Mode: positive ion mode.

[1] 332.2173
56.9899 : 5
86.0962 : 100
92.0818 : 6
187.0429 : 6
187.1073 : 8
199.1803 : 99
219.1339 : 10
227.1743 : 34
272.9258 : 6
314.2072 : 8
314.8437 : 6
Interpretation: Likely formula C15H29N3O5 ([M+H]+, ion C15H30N3O5+). Class: Polypeptides. Eluted at 501 s.
Peak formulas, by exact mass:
  86.0962 = C5H12N+
  187.1073 = C8H15N2O3+
  199.1803 = C11H23N2O+
  219.1339 = C9H19N2O4+
  227.1743 = C12H23N2O2+
  314.2072 = C15H28N3O4+

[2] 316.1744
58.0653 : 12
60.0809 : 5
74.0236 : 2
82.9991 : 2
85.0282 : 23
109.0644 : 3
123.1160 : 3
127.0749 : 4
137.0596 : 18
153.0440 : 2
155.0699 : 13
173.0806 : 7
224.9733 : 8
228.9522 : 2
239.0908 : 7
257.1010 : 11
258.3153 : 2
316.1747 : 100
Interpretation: Lipid: CAR 8:2;O2 (C15H25NO6, [M+H]+). Only the carbons, unsaturation and extra oxygens of the chain are known. Eluted at 501 s.
Peak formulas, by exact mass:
  58.0653 = C3H8N+
  60.0809 = C3H10N+
  74.0236 = C2H4NO2+
  85.0282 = C4H5O2+
  109.0644 = C7H9O+
  123.1160 = C9H15+
  127.0749 = C7H11O2+
  137.0596 = C8H9O2+
  155.0699 = C8H11O3+
  173.0806 = C8H13O4+
  239.0908 = C12H15O5+
  257.1010 = C12H17O6+
  316.1747 = precursor

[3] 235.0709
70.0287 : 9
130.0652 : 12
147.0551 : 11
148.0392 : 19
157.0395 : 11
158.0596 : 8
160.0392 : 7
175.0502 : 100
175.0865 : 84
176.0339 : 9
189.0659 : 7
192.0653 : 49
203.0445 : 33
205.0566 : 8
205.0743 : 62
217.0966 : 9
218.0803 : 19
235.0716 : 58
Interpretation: Ion formula C11H11N2O4+; adduct and structure open. Eluted at 506 s.
Peak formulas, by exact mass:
  70.0287 = C3H4NO+
  130.0652 = C9H8N+
  147.0551 = C8H7N2O+
  148.0392 = C8H6NO2+
  157.0395 = C9H5N2O+
  158.0596 = C10H8NO+
  160.0392 = C9H6NO2+
  175.0502 = C9H7N2O2+
  176.0339 = C9H6NO3+
  189.0659 = C10H9N2O2+
  192.0653 = C10H10NO3+
  203.0445 = C10H7N2O3+
  235.0716 = precursor

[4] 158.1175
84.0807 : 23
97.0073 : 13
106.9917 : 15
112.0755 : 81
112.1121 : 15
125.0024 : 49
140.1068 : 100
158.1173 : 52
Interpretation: Likely formula C8H15NO2 ([M+H]+, ion C8H16NO2+). Eluted at 507 s.
Peak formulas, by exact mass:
  84.0807 = C5H10N+
  112.0755 = C6H10NO+
  112.1121 = C7H14N+
  140.1068 = C8H14NO+
  158.1173 = precursor
Ranked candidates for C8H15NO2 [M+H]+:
  1-(3-hydroxypropyl)piperidin-2-one, O=C1CCCCN1CCCO 17%
  none of these 83%

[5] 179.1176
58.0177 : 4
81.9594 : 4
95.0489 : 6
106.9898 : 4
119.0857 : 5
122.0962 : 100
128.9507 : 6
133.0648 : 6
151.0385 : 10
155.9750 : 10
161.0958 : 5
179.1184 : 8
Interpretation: Ion formula C10H15N2O+; adduct and structure open. Class: Benzene and substituted derivatives. Eluted at 509 s.
Peak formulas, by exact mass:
  95.0489 = C6H7O+
  119.0857 = C9H11+
  122.0962 = C8H12N+
  133.0648 = C9H9O+
  179.1184 = precursor

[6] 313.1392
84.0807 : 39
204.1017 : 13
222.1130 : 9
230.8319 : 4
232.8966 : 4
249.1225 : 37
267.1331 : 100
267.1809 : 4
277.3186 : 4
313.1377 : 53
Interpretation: Likely formula C14H20N2O6 ([M+H]+, ion C14H21N2O6+). Class: Carboxylic acids and derivatives. Eluted at 511 s.
Peak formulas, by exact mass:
  84.0807 = C5H10N+
  204.1017 = C12H14NO2+
  222.1130 = C12H16NO3+
  249.1225 = C13H17N2O3+
  267.1331 = C13H19N2O4+
  313.1377 = precursor

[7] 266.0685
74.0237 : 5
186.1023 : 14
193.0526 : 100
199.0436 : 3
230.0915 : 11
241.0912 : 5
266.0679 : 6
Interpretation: Ion formula probably C12H13ClN3O2+. Eluted at 513 s.
Peak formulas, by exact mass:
  74.0237 = C2H4NO2+
  186.1023 = C11H12N3+
  193.0526 = C10H10ClN2+
  230.0915 = C12H12N3O2+
  266.0679 = precursor

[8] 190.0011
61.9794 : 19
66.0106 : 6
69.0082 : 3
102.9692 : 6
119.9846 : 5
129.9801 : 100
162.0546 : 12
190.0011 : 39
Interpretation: Likely formula C5H4ClN3O3 ([M+H]+, ion C5H5ClN3O3+). Class: Diazines. Eluted at 514 s.
Peak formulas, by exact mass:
  61.9794 = CHClN+
  102.9692 = C2ClN2O+
  119.9846 = C3H3ClNO2+
  129.9801 = C3HClN3O+
  190.0011 = precursor

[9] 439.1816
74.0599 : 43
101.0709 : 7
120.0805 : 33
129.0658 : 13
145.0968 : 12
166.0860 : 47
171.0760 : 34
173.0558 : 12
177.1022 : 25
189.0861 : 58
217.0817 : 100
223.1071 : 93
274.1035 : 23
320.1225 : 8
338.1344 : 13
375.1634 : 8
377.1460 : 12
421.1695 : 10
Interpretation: Likely formula C19H26N4O8 ([M+H]+, ion C19H27N4O8+). Class: Polypeptides. Eluted at 517 s.
Peak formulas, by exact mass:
  74.0599 = C3H8NO+
  101.0709 = C4H9N2O+
  120.0805 = C8H10N+
  129.0658 = C5H9N2O2+
  145.0968 = C6H13N2O2+
  166.0860 = C9H12NO2+
  171.0760 = C7H11N2O3+
  173.0558 = C6H9N2O4+
  177.1022 = C10H13N2O+
  189.0861 = C7H13N2O4+
  217.0817 = C8H13N2O5+
  223.1071 = C11H15N2O3+
  274.1035 = C10H16N3O6+
  320.1225 = C15H18N3O5+
  338.1344 = C15H20N3O6+
  377.1460 = C17H21N4O6+
  421.1695 = C19H25N4O7+
Ranked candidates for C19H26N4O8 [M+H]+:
  CC(O)C(N)C(=O)NC(CC(=O)O)C(=O)NCC(=O)NC(Cc1ccccc1)C(=O)O (in silico) 24%
  none of these 76%

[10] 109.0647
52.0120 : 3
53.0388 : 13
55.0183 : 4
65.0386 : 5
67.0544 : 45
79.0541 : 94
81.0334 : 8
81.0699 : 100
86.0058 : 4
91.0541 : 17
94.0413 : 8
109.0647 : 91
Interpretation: Ion formula C7H9O+; adduct and structure open. Eluted at 522 s.
Peak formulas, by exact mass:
  53.0388 = C4H5+
  65.0386 = C5H5+
  67.0544 = C5H7+
  79.0541 = C6H7+
  81.0334 = C5H5O+
  81.0699 = C6H9+
  91.0541 = C7H7+
  109.0647 = precursor

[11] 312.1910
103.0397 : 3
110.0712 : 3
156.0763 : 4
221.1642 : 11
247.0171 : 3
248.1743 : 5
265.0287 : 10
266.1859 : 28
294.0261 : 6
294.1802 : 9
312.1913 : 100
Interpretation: Likely formula C15H25N3O4 ([M+H]+, ion C15H26N3O4+). Class: Carboxylic acids and derivatives. Eluted at 523 s.
Peak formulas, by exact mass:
  103.0397 = C4H7O3+
  110.0712 = C5H8N3+
  156.0763 = C6H10N3O2+
  221.1642 = C13H21N2O+
  266.1859 = C14H24N3O2+
  294.1802 = C15H24N3O3+
  312.1913 = precursor
Ranked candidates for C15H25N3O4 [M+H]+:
  CCCCCC1OC(O)CC1n1cnc(CC(N)C(=O)O)c1 21%
  3-hydroxynonanoyl histidine, CCCCCCC(O)CC(=O)NC(Cc1cnc[nH]1)C(=O)O (in silico) 4%
  none of these 75%

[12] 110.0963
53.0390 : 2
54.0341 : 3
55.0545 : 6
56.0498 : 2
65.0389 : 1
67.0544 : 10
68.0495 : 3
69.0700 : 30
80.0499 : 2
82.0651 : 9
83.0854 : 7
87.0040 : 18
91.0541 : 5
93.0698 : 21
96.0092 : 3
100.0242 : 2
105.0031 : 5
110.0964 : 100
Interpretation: Ion formula C7H12N+; adduct and structure open. Class: Organonitrogen compounds. Eluted at 527 s.
Peak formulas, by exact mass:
  53.0390 = C4H5+
  54.0341 = C3H4N+
  55.0545 = C4H7+
  56.0498 = C3H6N+
  65.0389 = C5H5+
  67.0544 = C5H7+
  68.0495 = C4H6N+
  69.0700 = C5H9+
  80.0499 = C5H6N+
  82.0651 = C5H8N+
  83.0854 = C6H11+
  93.0698 = C7H9+
  110.0964 = precursor

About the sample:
Organism or sample type: Homo sapiens
Preparation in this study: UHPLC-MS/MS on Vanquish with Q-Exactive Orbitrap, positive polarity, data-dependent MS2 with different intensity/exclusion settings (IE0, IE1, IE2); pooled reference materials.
Material: cord serum
Method: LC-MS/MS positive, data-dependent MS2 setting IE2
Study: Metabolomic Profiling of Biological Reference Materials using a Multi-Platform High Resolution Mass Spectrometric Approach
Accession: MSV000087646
